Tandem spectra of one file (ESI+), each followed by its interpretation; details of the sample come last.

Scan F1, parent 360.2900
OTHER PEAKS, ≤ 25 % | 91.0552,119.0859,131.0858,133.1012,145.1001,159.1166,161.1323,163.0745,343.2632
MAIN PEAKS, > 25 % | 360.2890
Ion formula C23H38NO2+; adduct and structure open. Retention time: 3.7 min.
Annotated peaks: m/z 360.2890 C23H38NO2+ (precursor) | m/z 343.2632 C23H35O2+ (NH3 lost) | m/z 163.0745 C10H11O2+ (C13H27N lost) | m/z 161.1323 C12H17+ (C11H21NO2 lost) | m/z 159.1166 C12H15+ | m/z 133.1012 C10H13+ | m/z 131.0858 C10H11+ | m/z 119.0859 C9H11+ | m/z 91.0552 C7H7+

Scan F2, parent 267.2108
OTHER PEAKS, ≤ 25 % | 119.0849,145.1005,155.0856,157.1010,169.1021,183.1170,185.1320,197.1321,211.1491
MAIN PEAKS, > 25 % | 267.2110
Ion formula C20H27+; adduct and structure open. Retention time: 2.7 min.
Annotated peaks: m/z 267.2110 C20H27+ (precursor) | m/z 211.1491 C16H19+ (C4H8 lost) | m/z 197.1321 C15H17+ (C5H10 lost) | m/z 185.1320 C14H17+ (C6H10 lost) | m/z 183.1170 C14H15+ (C6H12 lost) | m/z 169.1021 C13H13+ (C7H14 lost) | m/z 157.1010 C12H13+ (C8H14 lost) | m/z 155.0856 C12H11+ (C8H16 lost) | m/z 145.1005 C11H13+ (C9H14 lost) | m/z 119.0849 C9H11+ (C11H16 lost)

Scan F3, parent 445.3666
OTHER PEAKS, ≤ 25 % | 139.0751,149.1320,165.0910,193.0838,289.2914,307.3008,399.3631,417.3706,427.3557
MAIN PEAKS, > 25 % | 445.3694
Ion formula C29H49O3+; adduct and structure open. Retention time: 5.9 min.
Annotated peaks: m/z 445.3694 C29H49O3+ (precursor) | m/z 427.3557 C29H47O2+ (H2O lost) | m/z 417.3706 C28H49O2+ (CO lost) | m/z 399.3631 C28H47O+ (CH2O2 lost) | m/z 307.3008 C21H39O+ (C8H10O2 lost) | m/z 165.0910 C10H13O2+ | m/z 149.1320 C11H17+ | m/z 139.0751 C8H11O2+
Candidates for C29H48O3 [M+H]+, with the chance of each: CC(=CCC1=C(C)C(=O)C2(C)OC2(C)C1=O)CCCC(C)CCCC(C)CCCC(C)C (0.08) | Cc1c(C)c2c(c(C=O)c1O)CCC(C)(CCCC(C)CCCC(C)CCCC(C)C)O2 (0.04) | something else (0.88)

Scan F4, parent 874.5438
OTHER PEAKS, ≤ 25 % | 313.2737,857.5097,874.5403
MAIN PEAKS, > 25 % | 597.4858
Ion C45H81NO13P+, likely [M+NH4]+ of C45H77O13P; structure open. Class: Glycerophospholipids. Retention time: 4.7 min.
Annotated peaks: m/z 874.5403 C45H81NO13P+ (precursor) | m/z 313.2737 C19H37O3+

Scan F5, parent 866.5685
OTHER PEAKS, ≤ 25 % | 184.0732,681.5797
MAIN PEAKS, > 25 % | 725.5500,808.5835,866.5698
Ion formula C51H81NO8P+; adduct and structure open. Class: Glycerophospholipids. Retention time: 6.5 min.
Annotated peaks: m/z 866.5698 C51H81NO8P+ (precursor) | m/z 725.5500 C49H73O4+ (C2H8NO4P lost) | m/z 681.5797 C45H77O4+ (C6H4NO4P lost) | m/z 184.0732 C5H15NO4P+

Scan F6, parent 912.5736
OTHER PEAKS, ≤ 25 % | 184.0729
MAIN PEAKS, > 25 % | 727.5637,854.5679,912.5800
Ion C52H83NO10P+, likely [M+H]+ of C52H82NO10P; structure open. Class: Glycerophospholipids. Retention time: 5.7 min.
Annotated peaks: m/z 912.5800 C52H83NO10P+ (precursor) | m/z 854.5679 C50H81NO8P+ (C2H2O2 lost) | m/z 184.0729 C5H15NO4P+

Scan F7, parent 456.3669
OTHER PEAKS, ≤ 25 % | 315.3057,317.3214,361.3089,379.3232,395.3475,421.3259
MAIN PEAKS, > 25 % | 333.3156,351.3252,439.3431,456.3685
Ion C26H50NO5+, likely [M+NH4]+ of C26H46O5; structure open. Class: Fatty Acyls. Retention time: 4.0 min.
Annotated peaks: m/z 456.3685 C26H50NO5+ (precursor) | m/z 439.3431 C26H47O5+ (NH3 lost) | m/z 379.3232 C24H43O3+ (C2H7NO2 lost) | m/z 361.3089 C24H41O2+ (C2H9NO3 lost) | m/z 351.3252 C23H43O2+ (C3H7NO3 lost) | m/z 333.3156 C23H41O+ (C3H9NO4 lost) | m/z 317.3214 C23H41+ (C3H9NO5 lost) | m/z 315.3057 C23H39+ (C3H11NO5 lost)
Candidates for C26H46O5 [M+NH4]+, with the chance of each: CCCCCCCCCCCCCCCCCC=C1CC(CO)(COC(C)=O)OC1=O (0.46) | something else (0.54)

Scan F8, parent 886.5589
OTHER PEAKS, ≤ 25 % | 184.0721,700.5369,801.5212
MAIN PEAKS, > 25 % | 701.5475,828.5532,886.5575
Fragments are those of a phosphatidylserine. Mass fits PS 44:9, C50H80NO10P, as [M+H]+. Sum composition; the individual chains are not resolved. Retention time: 5.4 min.
Annotated peaks: m/z 886.5575 C50H81NO10P+ (precursor) | m/z 828.5532 C48H79NO8P+ (C2H2O2 lost)

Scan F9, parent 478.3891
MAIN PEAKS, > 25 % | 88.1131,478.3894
Ion formula C29H52NO4+; adduct and structure open. Retention time: 2.9 min.
Annotated peaks: m/z 478.3894 C29H52NO4+ (precursor) | m/z 88.1131 C5H14N+

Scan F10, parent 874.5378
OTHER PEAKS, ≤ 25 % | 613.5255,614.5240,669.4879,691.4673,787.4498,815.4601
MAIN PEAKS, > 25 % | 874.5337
Unknown. Retention time: 5.4 min.

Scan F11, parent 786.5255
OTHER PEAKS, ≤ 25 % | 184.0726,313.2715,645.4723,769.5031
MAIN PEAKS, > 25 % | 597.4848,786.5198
[M+NH4]+ of PG 36:5, C42H73O10P (rule-based lipid annotation). Retention time: 4.9 min.
Annotated peaks: m/z 786.5198 C42H77NO10P+ (precursor) | m/z 769.5031 C42H74O10P+ (NH3 lost)

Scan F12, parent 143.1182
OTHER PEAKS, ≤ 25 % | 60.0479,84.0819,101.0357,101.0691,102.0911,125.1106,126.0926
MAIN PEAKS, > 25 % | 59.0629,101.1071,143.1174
Ion formula C7H15N2O+; adduct and structure open. Retention time: 4.8 min.
Annotated peaks: m/z 143.1174 C7H15N2O+ (precursor) | m/z 102.0911 C5H12NO+ (C2H3N lost) | m/z 101.1071 C5H13N2+ (C2H2O lost) | m/z 84.0819 C5H10N+ (C2H5NO lost)

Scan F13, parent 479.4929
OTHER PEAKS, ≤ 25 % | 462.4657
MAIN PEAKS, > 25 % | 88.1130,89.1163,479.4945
Ion C31H63N2O+, likely [M+H]+ of C31H62N2O; structure open. Class: Fatty Acyls. Retention time: 5.2 min.
Annotated peaks: m/z 479.4945 C31H63N2O+ (precursor) | m/z 88.1130 C5H14N+
Candidates for C31H62N2O [M+H]+, with the chance of each: CCCCCCCCCCCCCCCCCCCCCC(=O)NC1CC(C)(C)NC(C)(C)C1 (in silico) (0.22) | something else (0.78)

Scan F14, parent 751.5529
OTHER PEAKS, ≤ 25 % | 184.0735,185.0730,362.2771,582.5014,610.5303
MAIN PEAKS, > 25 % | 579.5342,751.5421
Ion formula C40H80O10P+; adduct and structure open. Class: Glycerophospholipids. Retention time: 6.3 min.
Annotated peaks: m/z 751.5421 C40H80O10P+ (precursor) | m/z 579.5342 C37H71O4+ (C3H9O6P lost) | m/z 184.0735 C9H12O4+•

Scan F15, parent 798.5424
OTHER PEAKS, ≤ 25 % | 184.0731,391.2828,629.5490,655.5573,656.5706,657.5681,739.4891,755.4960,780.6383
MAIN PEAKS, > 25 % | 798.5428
[M+Na]+ of PE O-40:7, C45H78NO7P. Another ion of the same compound would help confirm this. Retention time: 7.2 min.
Annotated peaks: m/z 798.5428 C45H78NNaO7P+ (precursor) | m/z 755.4960 C43H73NaO7P+ (C2H5N lost)

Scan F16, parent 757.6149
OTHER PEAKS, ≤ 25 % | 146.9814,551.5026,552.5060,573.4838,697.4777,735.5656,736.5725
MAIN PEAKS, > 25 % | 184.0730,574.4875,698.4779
[M+H]+ of SM 38:2;O2, C43H85N2O6P. Retention time: 6.6 min.
Annotated peaks: m/z 184.0730 C5H15NO4P+

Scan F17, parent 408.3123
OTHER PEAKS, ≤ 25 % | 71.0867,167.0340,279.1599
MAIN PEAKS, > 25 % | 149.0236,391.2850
Ion C24H42NO4+, likely [M+NH4]+ of C24H38O4; structure open. Class: Benzene and substituted derivatives. Retention time: 4.5 min.
Annotated peaks: m/z 391.2850 C24H39O4+ (NH3 lost) | m/z 279.1599 C16H23O4+ (C8H19N lost) | m/z 167.0340 C8H7O4+ | m/z 149.0236 C8H5O3+
Candidates for C24H38O4 [M+NH4]+, with the chance of each: Bis(2-ethylhexyl) terephthalate, CCCCC(CC)COC(=O)c1ccc(C(=O)OCC(CC)CCCC)cc1 (0.43) | bis(2-ethylhexyl) benzene-1,3-dicarboxylate, CCCCC(CC)COC(=O)c1cccc(C(=O)OCC(CC)CCCC)c1 (0.05) | something else (0.52)

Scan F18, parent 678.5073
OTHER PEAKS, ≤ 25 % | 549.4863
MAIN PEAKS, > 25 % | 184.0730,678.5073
Ion C36H73NO8P+, likely [M+H]+ of C36H72NO8P; structure open. Class: Glycerophospholipids. Retention time: 5.5 min.
Annotated peaks: m/z 678.5073 C36H73NO8P+ (precursor) | m/z 549.4863 C35H65O4+ (CH8NO4P lost) | m/z 184.0730 C5H15NO4P+

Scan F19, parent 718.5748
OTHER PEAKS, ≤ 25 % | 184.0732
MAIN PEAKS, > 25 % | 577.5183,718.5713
Ion C40H81NO7P+, likely [M+H]+ of C40H80NO7P; structure open. Class: Glycerophospholipids. Retention time: 6.6 min.
Annotated peaks: m/z 718.5713 C40H81NO7P+ (precursor) | m/z 577.5183 C37H69O4+ (C3H12NO3P lost) | m/z 184.0732 C5H15NO4P+

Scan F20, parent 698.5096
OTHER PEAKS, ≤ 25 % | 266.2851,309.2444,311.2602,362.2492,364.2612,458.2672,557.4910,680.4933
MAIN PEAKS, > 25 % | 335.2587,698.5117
Ion C39H73NO7P+, likely [M+H]+ of C39H72NO7P; structure open. Class: Glycerophospholipids. Retention time: 6.4 min.
Annotated peaks: m/z 698.5117 C39H73NO7P+ (precursor) | m/z 557.4910 C37H65O3+ (C2H8NO4P lost) | m/z 458.2672 C23H41NO6P+ | m/z 364.2612 C18H39NO4P+ | m/z 362.2492 C25H32NO+ | m/z 335.2587 C21H35O3+ | m/z 311.2602 C19H35O3+ | m/z 309.2444 C19H33O3+ | m/z 266.2851 C18H36N+

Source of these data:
Source: Mus musculus
Study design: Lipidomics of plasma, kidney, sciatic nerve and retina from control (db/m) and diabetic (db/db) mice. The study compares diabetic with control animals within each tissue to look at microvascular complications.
Genotype: db/m
Material: retina
Health: control
Enos background: +/+
Data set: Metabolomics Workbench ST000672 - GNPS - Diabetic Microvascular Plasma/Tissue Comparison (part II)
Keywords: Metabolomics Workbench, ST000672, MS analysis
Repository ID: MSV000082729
